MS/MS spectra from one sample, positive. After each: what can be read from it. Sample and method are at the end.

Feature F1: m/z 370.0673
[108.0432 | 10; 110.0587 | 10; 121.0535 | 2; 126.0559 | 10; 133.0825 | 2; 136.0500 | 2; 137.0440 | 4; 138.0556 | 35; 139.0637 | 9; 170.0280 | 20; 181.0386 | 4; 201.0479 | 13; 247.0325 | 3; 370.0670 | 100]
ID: C15H14F2N3O4S+; most likely C15H13F2N3O4S as [M+H]+. No structure assigned. Class: Benzimidazoles. It comes off at 3.0 min.
Structure candidates for C15H13F2N3O4S [M+H]+, most likely first: COc1c(CS(=O)c2nc3ccc(OC(F)F)cc3[nH]2)[nH]ccc1=O, p=0.30 | COc1c(CSc2nc3cc(O)c(OC(F)F)cc3[nH]2)[nH]ccc1=O (in silico), p=0.03 | none of these, p=0.67
Peak assignments: 136.0500 C6H6N3O+ | 137.0440 C5H10FOS+ | 247.0325 C12H5F2N2O2+ | 370.0670 precursor

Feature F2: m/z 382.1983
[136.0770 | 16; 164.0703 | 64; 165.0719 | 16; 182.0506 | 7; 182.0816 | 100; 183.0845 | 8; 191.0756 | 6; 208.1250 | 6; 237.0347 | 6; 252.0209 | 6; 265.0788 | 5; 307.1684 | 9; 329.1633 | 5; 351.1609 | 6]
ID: No annotation. It comes off at 2.9 min.

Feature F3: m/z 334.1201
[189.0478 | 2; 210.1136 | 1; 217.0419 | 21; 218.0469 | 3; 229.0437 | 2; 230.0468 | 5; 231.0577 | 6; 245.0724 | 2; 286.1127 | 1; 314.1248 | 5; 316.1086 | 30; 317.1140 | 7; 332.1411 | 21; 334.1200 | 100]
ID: C16H17FN3O4+; most likely C16H16FN3O4 as [M+H]+. No structure assigned. It comes off at 3.3 min.
Structure candidates for C16H16FN3O4 [M+H]+, most likely first: O=CNCCNc1cc2c(cc1F)c(=O)c(C(=O)O)cn2C1CC1 (in silico), p=0.17 | CC1COc2c(N3CC(N)C3)c(F)cc3c(=O)c(C(=O)O)cn1c23, p=0.08 | none of these, p=0.75
Peak assignments: 217.0419 C11H6FN2O2+ | 231.0577 C12H8FN2O2+ | 316.1086 C16H15FN3O3+ loss of H2O | 334.1200 precursor

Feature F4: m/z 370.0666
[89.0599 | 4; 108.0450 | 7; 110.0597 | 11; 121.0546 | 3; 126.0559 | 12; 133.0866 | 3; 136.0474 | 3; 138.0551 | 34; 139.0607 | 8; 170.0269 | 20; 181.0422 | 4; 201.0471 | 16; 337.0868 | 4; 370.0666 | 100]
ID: C15H14F2N3O4S+; most likely C15H13F2N3O4S as [M+H]+. No structure assigned. It comes off at 2.9 min.
Structure candidates for C15H13F2N3O4S [M+H]+, most likely first: COc1c(CS(=O)c2nc3ccc(OC(F)F)cc3[nH]2)[nH]ccc1=O, p=0.30 | COc1c(CSc2nc3cc(O)c(OC(F)F)cc3[nH]2)[nH]ccc1=O (in silico), p=0.03 | none of these, p=0.67
Peak assignments: 110.0597 C6H8NO+ | 138.0551 C7H8NO2+ | 181.0422 C5H7F2N2O3+ | 337.0868 C15H13F2N3O4+• | 370.0666 precursor

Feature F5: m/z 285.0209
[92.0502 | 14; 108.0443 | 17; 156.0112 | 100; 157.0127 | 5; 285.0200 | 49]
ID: Level 2: Sulfachloropyridazine | C10H9ClN4O2S | [M+H]+ | Nc1ccc(S(=O)(=O)Nc2ccc(Cl)nn2)cc1 The spectrum does not separate it from Sulfaclozine (Nc1ccc(S(=O)(=O)Nc2cncc(Cl)n2)cc1). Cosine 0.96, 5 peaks. It comes off at 3.0 min.
Peak assignments: 92.0502 C6H6N+ | 108.0443 C6H6NO+ | 156.0112 C6H6NO2S+ | 285.0200 precursor

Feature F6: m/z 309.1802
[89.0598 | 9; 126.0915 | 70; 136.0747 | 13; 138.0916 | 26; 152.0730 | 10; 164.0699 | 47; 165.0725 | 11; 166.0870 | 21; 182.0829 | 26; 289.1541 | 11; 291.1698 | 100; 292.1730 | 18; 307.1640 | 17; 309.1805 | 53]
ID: Ion formula C16H25N2O4+; adduct and structure open. It comes off at 3.2 min.
Peak assignments: 126.0915 C7H12NO+ | 138.0916 C8H12NO+ | 164.0699 C9H10NO2+ | 166.0870 C9H12NO2+ | 291.1698 C16H23N2O3+ loss of H2O | 309.1805 precursor

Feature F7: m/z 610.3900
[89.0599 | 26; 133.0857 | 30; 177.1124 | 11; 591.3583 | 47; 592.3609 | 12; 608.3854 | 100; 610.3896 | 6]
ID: No annotation. It comes off at 3.1 min.

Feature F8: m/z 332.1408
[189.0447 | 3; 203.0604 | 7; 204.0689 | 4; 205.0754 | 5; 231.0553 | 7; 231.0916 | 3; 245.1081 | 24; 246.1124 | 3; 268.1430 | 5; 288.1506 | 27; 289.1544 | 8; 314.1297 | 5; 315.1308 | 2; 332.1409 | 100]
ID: C17H19FN3O3+; most likely C17H18FN3O3 as [M+H]+. No structure assigned. It comes off at 2.9 min.
Peak assignments: 205.0754 C14H9N2+ | 231.0916 C16H11N2+ | 288.1506 C16H19FN3O+ loss of CO2 | 314.1297 C17H17FN3O2+ loss of H2O | 332.1409 precursor

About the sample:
Source: Homo sapiens
Mass spectrometer: maXis impact HD
Method: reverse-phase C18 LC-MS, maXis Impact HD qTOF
Extract: 90% ethanol-water
Material: stool (fecal swab)
Title: American Gut Phase 1 - Metabolomics
